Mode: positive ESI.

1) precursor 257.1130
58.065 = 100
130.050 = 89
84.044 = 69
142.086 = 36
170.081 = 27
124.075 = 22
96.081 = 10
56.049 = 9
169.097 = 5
Peaks explained: 130.050 C5H8NO3+, 84.044 C4H6NO+, 58.065 C3H8N+. Composition C11H17N2O5+; not identified further. Class: Carboxylic acids and derivatives. Elutes at 1.9 min.

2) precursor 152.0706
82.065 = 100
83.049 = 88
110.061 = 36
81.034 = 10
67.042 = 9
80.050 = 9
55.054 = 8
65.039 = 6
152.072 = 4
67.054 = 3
Fragments: 110.061 C6H8NO+, 83.049 C5H7O+, 82.065 C5H8N+. Composition C8H10NO2+; not identified further. Class: Furans. Elutes at 2.0 min.
Ranked candidates: CC(=O)NCc1ccc(CO)o1 as [M+H-H2O]+ (in silico) 0.13; N-[(E)-2-(furan-2-yl)ethenyl]acetamide, CC(=O)NC=Cc1ccco1 as [M+H]+ 0.09; N-[(E)-2-(furan-3-yl)ethenyl]acetamide, CC(=O)NC=Cc1ccoc1 as [M+H]+ 0.07; CC(=O)NC1C=CC2COC1O2 as [M+H-H2O]+ 0.05; not listed 0.66

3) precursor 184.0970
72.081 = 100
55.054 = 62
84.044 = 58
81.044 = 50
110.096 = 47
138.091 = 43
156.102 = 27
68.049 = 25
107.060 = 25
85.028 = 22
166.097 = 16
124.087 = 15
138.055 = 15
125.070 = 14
Composition C9H14NO3+; not identified further. Possibly formed in the source. Elutes at 1.7 min.

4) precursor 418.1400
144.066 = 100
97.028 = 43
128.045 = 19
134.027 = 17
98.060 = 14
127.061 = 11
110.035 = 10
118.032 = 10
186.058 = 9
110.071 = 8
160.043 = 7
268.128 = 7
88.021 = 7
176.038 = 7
Fragments: 144.066 C6H10NO3+, 134.027 C4H8NO2S+, 128.045 C4H6N3O2+, 97.028 C5H5O2+. C15H24N5O7S+; most likely C15H23N5O7S as [M+H]+. No structure assigned. Elutes at 1.9 min.
Ranked candidates for C15H23N5O7S [M+H]+: CC(=O)NC(CCSCC1OC(n2cnc(C(N)=O)c2N)C(O)C1O)C(=O)O (in silico) 0.19; not listed 0.81

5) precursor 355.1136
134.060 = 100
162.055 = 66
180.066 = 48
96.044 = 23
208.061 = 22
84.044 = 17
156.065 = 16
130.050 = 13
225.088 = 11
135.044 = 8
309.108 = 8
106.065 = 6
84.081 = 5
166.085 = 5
Peaks explained: 208.061 C10H10NO4+, 180.066 C9H10NO3+, 162.055 C9H8NO2+, 134.060 C8H8NO+, 96.044 C5H6NO+, 84.044 C4H6NO+. Tentative composition C15H19N2O8+. Elutes at 1.8 min.

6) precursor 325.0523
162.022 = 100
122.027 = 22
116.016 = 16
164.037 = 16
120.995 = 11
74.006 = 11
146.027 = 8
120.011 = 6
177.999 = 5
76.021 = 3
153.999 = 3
[M+H]+ of N,N'-Diacetyl-L-cystine (C10H16N2O6S2); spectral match. CC(=O)NC(CSSCC(NC(C)=O)C(=O)O)C(=O)O. Belongs to Organic acids and derivatives > Carboxylic acids and derivatives. Elutes at 2.0 min.

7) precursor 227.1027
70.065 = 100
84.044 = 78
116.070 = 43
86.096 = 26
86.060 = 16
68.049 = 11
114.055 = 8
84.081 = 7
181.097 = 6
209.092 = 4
Tentative: PyroGlu-Pro (C10H14N2O4, [M+H]+), O=C1CCC(C(=O)N2CCCC2C(=O)O)N1, or a close isomer. Compound class: Carboxylic acids and derivatives. Elutes at 1.9 min.

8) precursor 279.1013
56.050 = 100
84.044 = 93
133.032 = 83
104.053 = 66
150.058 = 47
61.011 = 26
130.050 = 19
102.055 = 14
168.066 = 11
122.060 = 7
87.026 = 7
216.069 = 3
Main product ions: 133.032 C5H9O2S+, 104.053 C4H10NS+, 84.044 C4H6NO+, 56.050 C3H6N+. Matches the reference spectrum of gamma-Glutamylmethionine. Formula C10H18N2O5S, ion [M+H]+, structure CSCCC(NC(=O)CCC(N)C(=O)O)C(=O)O. Regioisomers cannot be ruled out by MS2. Elutes at 1.7 min.

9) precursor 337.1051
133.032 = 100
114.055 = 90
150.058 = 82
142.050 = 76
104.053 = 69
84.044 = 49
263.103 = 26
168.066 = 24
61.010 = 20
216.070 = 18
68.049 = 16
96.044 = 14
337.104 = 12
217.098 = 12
Main product ions: 150.058 C5H12NO2S+, 142.050 C6H8NO3+, 133.032 C5H9O2S+, 114.055 C5H8NO2+. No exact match. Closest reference: gamma-Glutamylmethionine, CSCCC(NC(=O)CCC(N)C(=O)O)C(=O)O ([M+H]+ 279.1009), shifted by +58.0055 (+C2H2O2). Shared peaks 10, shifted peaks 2. So [M+H]+ of C12H20N2O7S. Treat the relationship as a lead only. Elutes at 1.8 min.

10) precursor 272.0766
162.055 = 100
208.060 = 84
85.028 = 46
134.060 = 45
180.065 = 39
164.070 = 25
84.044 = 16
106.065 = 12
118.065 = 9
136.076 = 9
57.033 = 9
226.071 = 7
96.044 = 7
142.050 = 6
C11H14NO7+; most likely C11H13NO7 as [M+H]+. No structure assigned. Elutes at 1.9 min.

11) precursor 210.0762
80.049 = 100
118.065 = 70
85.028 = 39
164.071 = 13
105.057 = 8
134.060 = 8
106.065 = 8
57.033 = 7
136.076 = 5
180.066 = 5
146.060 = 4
Composition C10H12NO4+; not identified further. Elutes at 1.9 min.

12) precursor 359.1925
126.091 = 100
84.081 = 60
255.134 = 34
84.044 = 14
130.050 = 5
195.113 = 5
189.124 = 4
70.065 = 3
C15H27N4O6+; most likely C15H26N4O6 as [M+H]+. No structure assigned. Class: Carboxylic acids and derivatives. Elutes at 1.7 min.

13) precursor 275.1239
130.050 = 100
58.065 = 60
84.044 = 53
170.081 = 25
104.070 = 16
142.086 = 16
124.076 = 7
C11H19N2O6+; most likely C11H18N2O6 as [M+H]+. No structure assigned. Class: Carboxylic acids and derivatives. Elutes at 2.0 min.
Ranked candidates for C11H18N2O6 [M+H]+: CCC(NC(=O)CCC(NC(C)=O)C(=O)O)C(=O)O (in silico) 0.22; not listed 0.78

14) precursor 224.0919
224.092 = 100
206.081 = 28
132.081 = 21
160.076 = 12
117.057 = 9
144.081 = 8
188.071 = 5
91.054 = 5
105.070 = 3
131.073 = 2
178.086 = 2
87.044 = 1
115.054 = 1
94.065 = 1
Fragment formulas: 206.081 C11H12NO3+, 160.076 C10H10NO+, 132.081 C9H10N+. C11H14NO4+; most likely C11H13NO4 as [M+H]+. No structure assigned. Elutes at 2.0 min.

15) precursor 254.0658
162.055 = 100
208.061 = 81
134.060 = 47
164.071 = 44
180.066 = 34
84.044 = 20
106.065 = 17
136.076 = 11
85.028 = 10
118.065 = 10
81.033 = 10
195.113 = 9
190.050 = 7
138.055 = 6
Fragments: 208.061 C10H10NO4+, 164.071 C9H10NO2+, 162.055 C9H8NO2+, 134.060 C8H8NO+. Composition C11H12NO6+; not identified further. Class: Carboxylic acids and derivatives. Elutes at 1.9 min.

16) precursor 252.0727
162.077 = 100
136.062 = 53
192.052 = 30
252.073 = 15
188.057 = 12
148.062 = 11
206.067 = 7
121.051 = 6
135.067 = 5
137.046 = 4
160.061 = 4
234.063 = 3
Composition C9H10N5O4+; not identified further. Class: Carboxylic acids and derivatives. Elutes at 1.8 min.

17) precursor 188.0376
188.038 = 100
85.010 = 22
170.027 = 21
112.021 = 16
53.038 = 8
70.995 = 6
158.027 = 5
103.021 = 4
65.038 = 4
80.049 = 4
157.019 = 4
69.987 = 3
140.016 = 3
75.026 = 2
C7H10NO3S+; most likely C7H9NO3S as [M+H]+. No structure assigned. Class: Azoles. Elutes at 1.8 min.
Ranked candidates for C7H9NO3S [M+H]+: 5-(2-hydroxyethyl)-4-methyl-1,3-thiazole-2-carboxylic acid, Cc1nc(C(=O)O)sc1CCO 0.20; not listed 0.80

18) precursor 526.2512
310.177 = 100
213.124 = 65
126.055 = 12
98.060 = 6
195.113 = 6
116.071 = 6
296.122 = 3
C23H36N5O9+; most likely C23H35N5O9 as [M+H]+. No structure assigned. Class: Polypeptides. Elutes at 1.7 min.
Ranked candidates for C23H35N5O9 [M+H]+: CC(O)C(NC(=O)C(N)CC(=O)O)C(=O)N1CCCC1C(=O)N1CCCC1C(=O)N1CCCC1C(=O)O (in silico) 0.07; NC(CCC(=O)O)C(=O)NC(CO)C(=O)N1CCCC1C(=O)N1CCCC1C(=O)N1CCCC1C(=O)O 0.03; NC(CO)C(=O)NC(CCC(=O)O)C(=O)N1CCCC1C(=O)N1CCCC1C(=O)N1CCCC1C(=O)O (in silico) 0.03; not listed 0.87

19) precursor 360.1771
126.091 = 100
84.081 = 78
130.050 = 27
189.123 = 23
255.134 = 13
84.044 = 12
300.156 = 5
Peaks explained: 189.123 C8H17N2O3+, 130.050 C5H8NO3+, 126.091 C7H12NO+, 84.081 C5H10N+. C15H26N3O7+; most likely C15H25N3O7 as [M+H]+. No structure assigned. Class: Carboxylic acids and derivatives. Elutes at 1.9 min.
Ranked candidates for C15H25N3O7 [M+H]+: CC(=O)NCCCCC(NC(=O)CCC(NC(C)=O)C(=O)O)C(=O)O (in silico) 0.16; CC(=O)NC(CCCCNC(=O)CCC(NC(C)=O)C(=O)O)C(=O)O (in silico) 0.03; not listed 0.81

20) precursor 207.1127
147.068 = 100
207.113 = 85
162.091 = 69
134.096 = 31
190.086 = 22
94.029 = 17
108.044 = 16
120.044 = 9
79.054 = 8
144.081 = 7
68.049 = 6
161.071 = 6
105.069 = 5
Composition C11H15N2O2+; not identified further. Elutes at 1.9 min.

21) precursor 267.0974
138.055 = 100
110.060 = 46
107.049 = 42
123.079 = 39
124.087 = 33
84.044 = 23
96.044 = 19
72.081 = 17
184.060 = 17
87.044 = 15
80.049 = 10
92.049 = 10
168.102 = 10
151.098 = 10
Composition C12H15N2O5+; not identified further. Another ion of the same compound would help confirm this. Elutes at 1.9 min.

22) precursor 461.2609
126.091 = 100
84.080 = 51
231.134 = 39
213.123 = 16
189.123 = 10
Fragments: 231.134 C10H19N2O4+, 213.123 C10H17N2O3+, 126.091 C7H12NO+, 84.080 C5H10N+. Composition C20H37N4O8+; not identified further. Class: Carboxylic acids and derivatives. Elutes at 1.7 min.
Ranked candidates for C10H18N2O4 [2M+H]+: N,N'-Diacetyl-lysine, CC(=O)NCCCCC(NC(C)=O)C(=O)O 0.30; not listed 0.70

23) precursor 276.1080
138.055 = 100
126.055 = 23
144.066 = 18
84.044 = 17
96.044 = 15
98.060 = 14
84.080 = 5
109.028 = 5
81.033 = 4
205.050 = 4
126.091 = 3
Composition C11H18NO7+; not identified further. Class: Organooxygen compounds. Elutes at 1.7 min.

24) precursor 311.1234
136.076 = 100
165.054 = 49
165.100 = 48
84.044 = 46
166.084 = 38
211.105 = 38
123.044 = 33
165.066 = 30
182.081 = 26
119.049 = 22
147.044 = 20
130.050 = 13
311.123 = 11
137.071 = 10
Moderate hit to Glutamyltyrosine, NC(CCC(=O)NC(Cc1ccc(O)cc1)C(=O)O)C(=O)O; C14H18N2O6 as [M+H]+. The formula is firmer than the structure. Elutes at 1.8 min.

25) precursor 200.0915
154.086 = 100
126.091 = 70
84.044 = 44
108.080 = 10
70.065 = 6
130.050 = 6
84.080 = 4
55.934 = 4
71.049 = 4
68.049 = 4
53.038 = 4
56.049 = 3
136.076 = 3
Composition C9H14NO4+; not identified further. Class: Carboxylic acids and derivatives. Elutes at 2.0 min.

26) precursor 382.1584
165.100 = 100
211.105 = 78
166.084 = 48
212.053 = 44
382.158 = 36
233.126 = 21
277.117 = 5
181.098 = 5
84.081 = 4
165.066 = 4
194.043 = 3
C15H25N3NaO7+; most likely C15H25N3O7 as [M+Na]+. No structure assigned. Elutes at 1.9 min.

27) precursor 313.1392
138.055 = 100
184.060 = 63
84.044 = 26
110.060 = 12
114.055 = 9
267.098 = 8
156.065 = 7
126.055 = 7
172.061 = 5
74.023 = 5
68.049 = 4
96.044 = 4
Main product ions: 184.060 C8H10NO4+, 138.055 C7H8NO2+, 110.060 C6H8NO+, 84.044 C4H6NO+. Composition C14H21N2O6+; not identified further. Elutes at 1.9 min.

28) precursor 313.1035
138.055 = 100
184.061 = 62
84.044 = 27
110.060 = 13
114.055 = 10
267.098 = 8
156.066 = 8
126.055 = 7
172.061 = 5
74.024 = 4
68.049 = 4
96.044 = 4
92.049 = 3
Peaks explained: 184.061 C8H10NO4+, 138.055 C7H8NO2+, 110.060 C6H8NO+, 84.044 C4H6NO+. Composition C13H17N2O7+; not identified further. Elutes at 1.8 min.

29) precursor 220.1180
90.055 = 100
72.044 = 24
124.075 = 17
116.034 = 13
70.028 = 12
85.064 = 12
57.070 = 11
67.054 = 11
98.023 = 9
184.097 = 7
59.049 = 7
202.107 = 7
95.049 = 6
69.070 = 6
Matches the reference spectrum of pantothenic acid. Formula C9H17NO5, ion [M+H]+, structure CC(C)(CO)C(O)C(=O)NCCC(=O)O. Elutes at 1.9 min.

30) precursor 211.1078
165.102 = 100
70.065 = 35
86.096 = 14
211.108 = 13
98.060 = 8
Main product ions: 165.102 C9H13N2O+, 98.060 C5H8NO+, 86.096 C5H12N+, 70.065 C4H8N+. Composition C10H15N2O3+; not identified further. Class: Carboxylic acids and derivatives. Elutes at 1.8 min.

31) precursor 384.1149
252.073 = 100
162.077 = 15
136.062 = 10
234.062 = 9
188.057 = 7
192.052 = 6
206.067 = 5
Fragments: 252.073 C9H10N5O4+, 234.062 C9H8N5O3+, 162.077 C7H8N5+, 136.062 C5H6N5+. Neutral formula C14H17N5O8 ([M+H]+); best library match S-N6-succinyladenosine, SMILES C(=O)(O)C(CC(=O)O)Nc1ncnc2c1ncn2C1OC(CO)C(O)C1O. Elutes at 1.8 min.

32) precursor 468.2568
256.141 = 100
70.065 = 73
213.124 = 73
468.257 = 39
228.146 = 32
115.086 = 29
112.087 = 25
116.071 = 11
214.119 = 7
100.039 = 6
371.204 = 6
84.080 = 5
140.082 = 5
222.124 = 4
Assigned ions: 256.141 C10H18N5O3+, 228.146 C9H18N5O2+, 213.124 C10H17N2O3+, 70.065 C4H8N+. C20H34N7O6+; most likely C20H33N7O6 as [M+H]+. No structure assigned. Class: Polypeptides. Elutes at 1.9 min.

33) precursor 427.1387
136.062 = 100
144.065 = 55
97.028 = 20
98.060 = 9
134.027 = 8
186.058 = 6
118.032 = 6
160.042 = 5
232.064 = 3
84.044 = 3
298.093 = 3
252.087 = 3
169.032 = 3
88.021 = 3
Fragment formulas: 144.065 C6H10NO3+, 136.062 C5H6N5+. C16H23N6O6S+; most likely C16H22N6O6S as [M+H]+. No structure assigned. Class: 5'-deoxyribonucleosides. Elutes at 1.9 min.
Ranked candidates for C16H22N6O6S [M+H]+: CC(=O)NC(CCSCC1OC(n2cnc3c(N)ncnc32)C(O)C1O)C(=O)O (in silico) 0.21; not listed 0.79

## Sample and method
Species: Amycolatopsis japonicum
MS platform: Orbitrap ID-X
Study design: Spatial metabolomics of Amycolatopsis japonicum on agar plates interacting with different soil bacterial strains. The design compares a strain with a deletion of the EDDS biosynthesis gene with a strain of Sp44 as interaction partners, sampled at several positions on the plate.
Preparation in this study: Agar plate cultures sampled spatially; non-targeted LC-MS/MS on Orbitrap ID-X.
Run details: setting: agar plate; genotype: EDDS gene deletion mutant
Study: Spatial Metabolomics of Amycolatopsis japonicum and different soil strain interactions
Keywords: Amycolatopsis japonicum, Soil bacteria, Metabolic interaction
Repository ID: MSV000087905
